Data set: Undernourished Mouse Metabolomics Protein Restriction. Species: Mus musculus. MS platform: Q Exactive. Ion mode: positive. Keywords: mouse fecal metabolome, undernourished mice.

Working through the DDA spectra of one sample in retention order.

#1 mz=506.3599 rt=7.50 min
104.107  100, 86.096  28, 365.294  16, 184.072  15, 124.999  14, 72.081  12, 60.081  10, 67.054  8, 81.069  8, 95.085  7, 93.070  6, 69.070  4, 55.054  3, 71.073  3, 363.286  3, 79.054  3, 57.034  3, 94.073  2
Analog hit: LPC O-18:0 | [M+H]+ | delta -4.0313 | -H4. 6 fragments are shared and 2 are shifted. Formula C26H52NO6P, [M+H]+. Suggests four fewer hydrogens (two more double bonds or rings). The link is tentative.
Peaks: 184.072 C5H15NO4P+; 124.999 C2H6O4P+; 104.107 C5H14NO+; 86.096 C5H12N+; 81.069 C6H9+; 67.054 C5H7+; 60.081 C3H10N+

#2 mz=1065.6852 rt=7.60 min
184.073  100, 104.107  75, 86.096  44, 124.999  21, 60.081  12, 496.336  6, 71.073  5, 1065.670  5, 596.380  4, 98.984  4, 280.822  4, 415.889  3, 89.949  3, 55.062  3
[2M+Na]+ of LPC 18:1, C26H52NO7P. This ion alone may not settle the call.
Peaks: 1065.670 C52H104N2NaO14P2+ precursor; 104.107 C5H14NO+; 86.096 C5H12N+; 60.081 C3H10N+

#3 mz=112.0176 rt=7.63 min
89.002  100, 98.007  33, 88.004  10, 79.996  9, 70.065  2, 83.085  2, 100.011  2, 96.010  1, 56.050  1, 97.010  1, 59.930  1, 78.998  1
Not annotated.

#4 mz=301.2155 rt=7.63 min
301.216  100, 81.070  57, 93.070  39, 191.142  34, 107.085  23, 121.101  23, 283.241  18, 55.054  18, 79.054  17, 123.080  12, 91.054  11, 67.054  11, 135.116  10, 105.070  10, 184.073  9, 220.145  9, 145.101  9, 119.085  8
Ion formula C20H29O2+; adduct and structure open.
Peaks: 301.216 C20H29O2+ precursor; 220.145 C14H20O2+•; 191.142 C13H19O+; 145.101 C11H13+; 135.116 C10H15+; 123.080 C8H11O+; 121.101 C9H13+; 119.085 C9H11+; 107.085 C8H11+; 105.070 C8H9+; 93.070 C7H9+; 91.054 C7H7+; 81.070 C6H9+; 79.054 C6H7+; 67.054 C5H7+; 55.054 C4H7+

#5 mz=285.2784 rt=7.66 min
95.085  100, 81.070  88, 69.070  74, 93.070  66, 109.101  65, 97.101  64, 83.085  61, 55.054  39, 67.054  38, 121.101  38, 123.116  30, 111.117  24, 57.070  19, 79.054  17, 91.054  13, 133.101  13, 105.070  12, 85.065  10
Ion formula C18H37O2+; adduct and structure open.
Peaks: 123.116 C9H15+; 121.101 C9H13+; 111.117 C8H15+; 109.101 C8H13+; 97.101 C7H13+; 95.085 C7H11+; 93.070 C7H9+; 85.065 C5H9O+; 83.085 C6H11+; 81.070 C6H9+; 79.054 C6H7+; 69.070 C5H9+; 67.054 C5H7+; 57.070 C4H9+; 55.054 C4H7+

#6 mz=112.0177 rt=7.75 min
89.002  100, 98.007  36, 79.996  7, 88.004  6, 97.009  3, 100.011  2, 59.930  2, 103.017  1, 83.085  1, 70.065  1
Not annotated.

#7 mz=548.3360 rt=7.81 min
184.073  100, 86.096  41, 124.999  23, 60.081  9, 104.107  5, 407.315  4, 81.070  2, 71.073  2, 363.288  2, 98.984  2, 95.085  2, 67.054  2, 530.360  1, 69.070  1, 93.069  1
Ion formula C27H51NO8P+; adduct and structure open.
Peaks: 184.073 C5H15NO4P+; 124.999 C2H6O4P+; 104.107 C5H14NO+; 86.096 C5H12N+; 60.081 C3H10N+

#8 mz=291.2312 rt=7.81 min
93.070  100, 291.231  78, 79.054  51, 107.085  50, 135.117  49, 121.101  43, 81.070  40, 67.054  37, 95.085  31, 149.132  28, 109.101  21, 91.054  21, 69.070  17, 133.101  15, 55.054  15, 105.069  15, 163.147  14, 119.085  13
Ion formula C19H31O2+; adduct and structure open. Class: Fatty Acyls.
Peaks: 291.231 C19H31O2+ precursor; 163.147 C12H19+; 149.132 C11H17+; 135.117 C10H15+; 133.101 C10H13+; 121.101 C9H13+; 119.085 C9H11+; 109.101 C8H13+; 107.085 C8H11+; 105.069 C8H9+; 95.085 C7H11+; 93.070 C7H9+; 91.054 C7H7+; 81.070 C6H9+; 79.054 C6H7+; 69.070 C5H9+; 67.054 C5H7+; 55.054 C4H7+

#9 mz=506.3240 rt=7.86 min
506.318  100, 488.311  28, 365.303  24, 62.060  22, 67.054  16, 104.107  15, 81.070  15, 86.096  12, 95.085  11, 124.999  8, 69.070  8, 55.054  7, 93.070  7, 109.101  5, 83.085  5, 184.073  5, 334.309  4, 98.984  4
Level 4: C25H49NO7P+.
Peaks: 506.318 C25H49NO7P+ precursor; 488.311 C25H47NO6P+ (loss of H2O); 365.303 C23H41O3+; 334.309 C22H40NO+; 184.073 C5H15NO4P+; 124.999 C2H6O4P+; 109.101 C8H13+; 104.107 C5H14NO+; 98.984 H4O4P+; 95.085 C7H11+; 93.070 C7H9+; 86.096 C5H12N+; 83.085 C6H11+; 81.070 C6H9+; 69.070 C5H9+; 67.054 C5H7+; 62.060 C2H8NO+; 55.054 C4H7+

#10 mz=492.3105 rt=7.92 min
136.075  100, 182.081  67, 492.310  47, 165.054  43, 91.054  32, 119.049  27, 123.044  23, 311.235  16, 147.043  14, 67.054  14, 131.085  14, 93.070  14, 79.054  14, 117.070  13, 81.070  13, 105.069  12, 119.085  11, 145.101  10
Lipid FA 22:6 amide of tyrosine (C31H41NO4, [M+H]+), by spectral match. Class: N-acyl amide.
Peaks: 492.310 C31H42NO4+ precursor; 182.081 C9H12NO3+; 165.054 C9H9O3+; 147.043 C9H7O2+; 145.101 C11H13+; 136.075 C8H10NO+; 131.085 C10H11+; 123.044 C7H7O2+; 119.085 C9H11+; 119.049 C8H7O+; 117.070 C9H9+; 105.069 C8H9+; 93.070 C7H9+; 91.054 C7H7+; 81.070 C6H9+; 79.054 C6H7+; 67.054 C5H7+

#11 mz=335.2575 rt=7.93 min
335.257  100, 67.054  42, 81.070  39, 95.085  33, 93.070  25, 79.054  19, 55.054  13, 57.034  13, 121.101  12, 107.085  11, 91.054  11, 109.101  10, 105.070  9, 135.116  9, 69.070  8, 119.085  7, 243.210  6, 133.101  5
Ion formula C21H35O3+; adduct and structure open.
Peaks: 335.257 C21H35O3+ precursor; 243.210 C18H27+ (loss of C3H8O3); 135.116 C10H15+; 133.101 C10H13+; 121.101 C9H13+; 119.085 C9H11+; 109.101 C8H13+; 107.085 C8H11+; 105.070 C8H9+; 95.085 C7H11+; 93.070 C7H9+; 91.054 C7H7+; 81.070 C6H9+; 79.054 C6H7+; 69.070 C5H9+; 67.054 C5H7+; 57.034 C3H5O+; 55.054 C4H7+

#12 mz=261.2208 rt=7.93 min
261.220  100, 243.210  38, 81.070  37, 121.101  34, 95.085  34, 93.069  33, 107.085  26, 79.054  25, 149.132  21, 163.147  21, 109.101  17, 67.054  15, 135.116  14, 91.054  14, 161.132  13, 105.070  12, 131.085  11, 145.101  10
Ion formula C18H29O+; adduct and structure open. Class: Fatty Acyls.
Peaks: 261.220 C18H29O+ precursor; 243.210 C18H27+ (loss of H2O); 163.147 C12H19+ (loss of C6H10O); 161.132 C12H17+; 149.132 C11H17+; 145.101 C11H13+; 135.116 C10H15+; 131.085 C10H11+; 121.101 C9H13+; 109.101 C8H13+; 107.085 C8H11+; 105.070 C8H9+; 95.085 C7H11+; 93.069 C7H9+; 91.054 C7H7+; 81.070 C6H9+; 79.054 C6H7+; 67.054 C5H7+

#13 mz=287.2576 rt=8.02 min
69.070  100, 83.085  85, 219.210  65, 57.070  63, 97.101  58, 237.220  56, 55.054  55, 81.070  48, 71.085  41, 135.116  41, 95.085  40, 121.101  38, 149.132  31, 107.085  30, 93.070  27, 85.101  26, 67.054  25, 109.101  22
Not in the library, but it fragments like 16-hydroxypalmitic acid (O=C(O)CCCCCCCCCCCCCCCO) offset by +14.0157 = +CH2. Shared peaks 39, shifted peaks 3. Formula C17H34O3, [M+H]+. Likely change: one more CH2 (methylated form or homolog).
Peaks: 237.220 C16H29O+ (loss of CH6O2); 219.210 C16H27+ (loss of CH8O3); 149.132 C11H17+; 135.116 C10H15+; 121.101 C9H13+; 109.101 C8H13+; 107.085 C8H11+; 97.101 C7H13+; 95.085 C7H11+; 93.070 C7H9+; 85.101 C6H13+; 83.085 C6H11+; 81.070 C6H9+; 71.085 C5H11+; 69.070 C5H9+; 67.054 C5H7+; 57.070 C4H9+; 55.054 C4H7+

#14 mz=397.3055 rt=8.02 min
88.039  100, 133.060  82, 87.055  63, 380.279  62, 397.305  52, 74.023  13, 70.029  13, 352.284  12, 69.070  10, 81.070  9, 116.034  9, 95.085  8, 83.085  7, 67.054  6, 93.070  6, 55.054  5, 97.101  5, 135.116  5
C22H40N2O4, seen as [M+H]+: FA 18:1 amide of asparagine. The chain is known only by its carbons and double bonds.
Peaks: 397.305 C22H41N2O4+ precursor; 135.116 C10H15+; 133.060 C4H9N2O3+; 116.034 C4H6NO3+; 97.101 C7H13+; 95.085 C7H11+; 93.070 C7H9+; 88.039 C3H6NO2+; 87.055 C3H7N2O+; 83.085 C6H11+; 81.070 C6H9+; 74.023 C2H4NO2+; 70.029 C3H4NO+; 69.070 C5H9+; 67.054 C5H7+; 55.054 C4H7+

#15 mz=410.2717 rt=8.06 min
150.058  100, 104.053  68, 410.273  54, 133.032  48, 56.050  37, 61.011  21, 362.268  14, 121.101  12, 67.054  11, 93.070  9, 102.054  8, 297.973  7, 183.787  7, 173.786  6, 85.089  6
Likely formula C23H39NO3S ([M+H]+, ion C23H40NO3S+). Class: Carboxylic acids and derivatives.
Peaks: 410.273 C23H40NO3S+ precursor; 362.268 C22H36NO3+ (loss of CH4S); 150.058 C5H12NO2S+; 133.032 C5H9O2S+; 121.101 C9H13+; 104.053 C4H10NS+; 102.054 C4H8NO2+; 93.070 C7H9+; 67.054 C5H7+; 61.011 C2H5S+; 56.050 C3H6N+

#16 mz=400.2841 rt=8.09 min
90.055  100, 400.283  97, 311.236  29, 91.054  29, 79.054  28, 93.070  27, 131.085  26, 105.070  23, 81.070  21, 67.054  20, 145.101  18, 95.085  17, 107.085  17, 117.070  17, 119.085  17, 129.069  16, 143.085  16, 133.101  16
Ion formula C25H38NO3+; adduct and structure open. Class: Carboxylic acids and derivatives.
Peaks: 400.283 C25H38NO3+ precursor; 311.236 C22H31O+ (loss of C3H7NO2); 145.101 C11H13+; 143.085 C11H11+; 133.101 C10H13+; 131.085 C10H11+; 129.069 C10H9+; 119.085 C9H11+; 117.070 C9H9+; 107.085 C8H11+; 105.070 C8H9+; 95.085 C7H11+; 93.070 C7H9+; 91.054 C7H7+; 90.055 C3H8NO2+; 81.070 C6H9+; 79.054 C6H7+; 67.054 C5H7+

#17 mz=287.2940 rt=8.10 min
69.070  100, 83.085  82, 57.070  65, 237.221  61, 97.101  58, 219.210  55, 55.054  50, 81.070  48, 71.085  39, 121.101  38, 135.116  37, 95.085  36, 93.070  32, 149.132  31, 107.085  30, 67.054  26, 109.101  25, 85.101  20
Likely formula C18H38O2 ([M+H]+, ion C18H39O2+).
Peaks: 109.101 C8H13+; 97.101 C7H13+; 95.085 C7H11+; 85.101 C6H13+; 83.085 C6H11+; 81.070 C6H9+; 71.085 C5H11+; 69.070 C5H9+; 67.054 C5H7+; 57.070 C4H9+; 55.054 C4H7+

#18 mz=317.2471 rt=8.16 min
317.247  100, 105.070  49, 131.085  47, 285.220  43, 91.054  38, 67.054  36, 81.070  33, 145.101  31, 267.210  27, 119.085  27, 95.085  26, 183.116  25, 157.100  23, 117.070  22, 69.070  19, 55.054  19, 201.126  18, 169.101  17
Ion formula C21H33O2+; adduct and structure open.
Peaks: 317.247 C21H33O2+ precursor; 285.220 C20H29O+ (loss of CH4O); 267.210 C20H27+ (loss of CH6O2); 201.126 C14H17O+; 169.101 C13H13+; 157.100 C12H13+; 145.101 C11H13+; 131.085 C10H11+; 119.085 C9H11+; 117.070 C9H9+; 105.070 C8H9+; 95.085 C7H11+; 91.054 C7H7+; 81.070 C6H9+; 69.070 C5H9+; 67.054 C5H7+; 55.054 C4H7+

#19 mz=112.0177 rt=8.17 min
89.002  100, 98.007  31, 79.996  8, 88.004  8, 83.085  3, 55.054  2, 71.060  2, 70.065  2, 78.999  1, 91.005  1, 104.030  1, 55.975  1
Unknown.

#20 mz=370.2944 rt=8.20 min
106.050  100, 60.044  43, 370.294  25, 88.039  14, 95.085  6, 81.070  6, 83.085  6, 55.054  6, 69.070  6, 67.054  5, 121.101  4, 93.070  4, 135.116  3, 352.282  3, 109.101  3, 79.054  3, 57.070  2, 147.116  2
Ion formula C21H40NO4+; adduct and structure open. Class: Carboxylic acids and derivatives.
Peaks: 370.294 C21H40NO4+ precursor; 106.050 C3H8NO3+; 95.085 C7H11+; 88.039 C3H6NO2+; 83.085 C6H11+; 81.070 C6H9+; 69.070 C5H9+; 67.054 C5H7+; 60.044 C2H6NO+; 55.054 C4H7+

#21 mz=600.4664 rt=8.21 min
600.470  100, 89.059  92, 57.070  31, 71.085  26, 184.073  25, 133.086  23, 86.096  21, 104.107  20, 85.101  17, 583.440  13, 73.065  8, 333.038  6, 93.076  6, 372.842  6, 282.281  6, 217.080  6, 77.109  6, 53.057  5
Unknown.

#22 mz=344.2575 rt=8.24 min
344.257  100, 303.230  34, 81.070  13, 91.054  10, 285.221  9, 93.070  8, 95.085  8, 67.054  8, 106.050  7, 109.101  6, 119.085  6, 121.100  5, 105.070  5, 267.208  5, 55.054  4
Ion formula C22H34NO2+; adduct and structure open.
Peaks: 344.257 C22H34NO2+ precursor; 303.230 C20H31O2+ (loss of C2H3N); 285.221 C20H29O+ (loss of C2H5NO); 121.100 C9H13+; 119.085 C9H11+; 109.101 C8H13+; 105.070 C8H9+; 95.085 C7H11+; 93.070 C7H9+; 91.054 C7H7+; 81.070 C6H9+; 67.054 C5H7+; 55.054 C4H7+

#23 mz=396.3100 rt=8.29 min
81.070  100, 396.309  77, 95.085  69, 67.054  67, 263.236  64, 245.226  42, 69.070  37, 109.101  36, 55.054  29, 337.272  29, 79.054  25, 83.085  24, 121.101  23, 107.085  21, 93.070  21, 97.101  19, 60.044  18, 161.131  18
Ion formula C23H42NO4+; adduct and structure open.
Peaks: 396.309 C23H42NO4+ precursor; 337.272 C21H37O3+ (loss of C2H5NO); 263.236 C18H31O+; 245.226 C18H29+; 161.131 C12H17+; 121.101 C9H13+; 109.101 C8H13+; 107.085 C8H11+; 97.101 C7H13+; 95.085 C7H11+; 93.070 C7H9+; 83.085 C6H11+; 81.070 C6H9+; 79.054 C6H7+; 69.070 C5H9+; 67.054 C5H7+; 60.044 C2H6NO+; 55.054 C4H7+

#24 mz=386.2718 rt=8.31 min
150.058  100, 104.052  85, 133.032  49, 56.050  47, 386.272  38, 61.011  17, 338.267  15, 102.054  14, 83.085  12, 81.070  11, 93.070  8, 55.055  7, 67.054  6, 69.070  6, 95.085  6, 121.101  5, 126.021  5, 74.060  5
Likely formula C21H39NO3S ([M+H]+, ion C21H40NO3S+).
Peaks: 386.272 C21H40NO3S+ precursor; 338.267 C20H36NO3+ (loss of CH4S); 150.058 C5H12NO2S+; 133.032 C5H9O2S+; 126.021 C2H8NO3S+; 121.101 C9H13+; 104.052 C4H10NS+; 102.054 C4H8NO2+; 95.085 C7H11+; 93.070 C7H9+; 83.085 C6H11+; 81.070 C6H9+; 74.060 C3H8NO+; 69.070 C5H9+; 67.054 C5H7+; 61.011 C2H5S+; 56.050 C3H6N+; 55.055 C4H7+

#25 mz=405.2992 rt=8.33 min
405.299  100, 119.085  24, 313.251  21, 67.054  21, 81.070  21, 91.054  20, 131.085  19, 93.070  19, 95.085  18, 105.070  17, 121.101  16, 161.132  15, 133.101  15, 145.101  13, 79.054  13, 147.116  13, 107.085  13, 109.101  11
Ion formula C25H41O4+; adduct and structure open. Class: Glycerolipids.
Peaks: 405.299 C25H41O4+ precursor; 313.251 C22H33O+ (loss of C3H8O3); 161.132 C12H17+; 147.116 C11H15+; 145.101 C11H13+; 133.101 C10H13+; 131.085 C10H11+; 121.101 C9H13+; 119.085 C9H11+; 109.101 C8H13+; 107.085 C8H11+; 105.070 C8H9+; 95.085 C7H11+; 93.070 C7H9+; 91.054 C7H7+; 81.070 C6H9+; 79.054 C6H7+; 67.054 C5H7+

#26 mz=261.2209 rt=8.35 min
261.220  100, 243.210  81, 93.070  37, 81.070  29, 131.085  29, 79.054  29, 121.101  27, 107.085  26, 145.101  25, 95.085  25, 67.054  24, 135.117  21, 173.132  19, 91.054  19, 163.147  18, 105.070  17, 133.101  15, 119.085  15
Ion formula C18H29O+; adduct and structure open. Class: Fatty Acyls.
Peaks: 261.220 C18H29O+ precursor; 243.210 C18H27+ (loss of H2O); 173.132 C13H17+ (loss of C5H12O); 163.147 C12H19+ (loss of C6H10O); 145.101 C11H13+; 135.117 C10H15+; 133.101 C10H13+; 131.085 C10H11+; 121.101 C9H13+; 119.085 C9H11+; 107.085 C8H11+; 105.070 C8H9+; 95.085 C7H11+; 93.070 C7H9+; 91.054 C7H7+; 81.070 C6H9+; 79.054 C6H7+; 67.054 C5H7+

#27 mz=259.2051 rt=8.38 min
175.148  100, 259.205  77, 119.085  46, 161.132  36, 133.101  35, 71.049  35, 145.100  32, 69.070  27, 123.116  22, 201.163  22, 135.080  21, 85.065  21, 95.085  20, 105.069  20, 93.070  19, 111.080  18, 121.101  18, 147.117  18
Ion formula C18H27O+; adduct and structure open. Class: Prenol lipids.
Peaks: 259.205 C18H27O+ precursor; 201.163 C15H21+ (loss of C3H6O); 175.148 C13H19+ (loss of C5H8O); 161.132 C12H17+ (loss of C6H10O); 147.117 C11H15+; 145.100 C11H13+; 135.080 C9H11O+; 133.101 C10H13+; 123.116 C9H15+; 121.101 C9H13+; 119.085 C9H11+; 111.080 C7H11O+; 105.069 C8H9+; 95.085 C7H11+; 93.070 C7H9+; 85.065 C5H9O+; 71.049 C4H7O+; 69.070 C5H9+

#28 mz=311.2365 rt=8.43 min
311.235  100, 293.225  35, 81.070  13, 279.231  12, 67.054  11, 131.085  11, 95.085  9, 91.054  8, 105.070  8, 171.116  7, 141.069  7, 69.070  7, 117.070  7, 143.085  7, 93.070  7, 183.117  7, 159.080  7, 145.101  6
Ion formula C22H31O+; adduct and structure open.
Peaks: 311.235 C22H31O+ precursor; 293.225 C22H29+ (loss of H2O); 183.117 C14H15+; 171.116 C13H15+; 159.080 C11H11O+; 145.101 C11H13+; 143.085 C11H11+; 141.069 C11H9+; 131.085 C10H11+; 117.070 C9H9+; 105.070 C8H9+; 95.085 C7H11+; 93.070 C7H9+; 91.054 C7H7+; 81.070 C6H9+; 69.070 C5H9+; 67.054 C5H7+

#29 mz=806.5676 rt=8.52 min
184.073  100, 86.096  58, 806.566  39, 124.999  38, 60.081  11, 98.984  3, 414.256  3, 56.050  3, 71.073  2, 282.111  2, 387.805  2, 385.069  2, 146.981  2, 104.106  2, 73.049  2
[M+H]+ of PC 38:6, C46H80NO8P.
Peaks: 806.566 C46H81NO8P+ precursor; 184.073 C5H15NO4P+; 124.999 C2H6O4P+; 86.096 C5H12N+; 60.081 C3H10N+
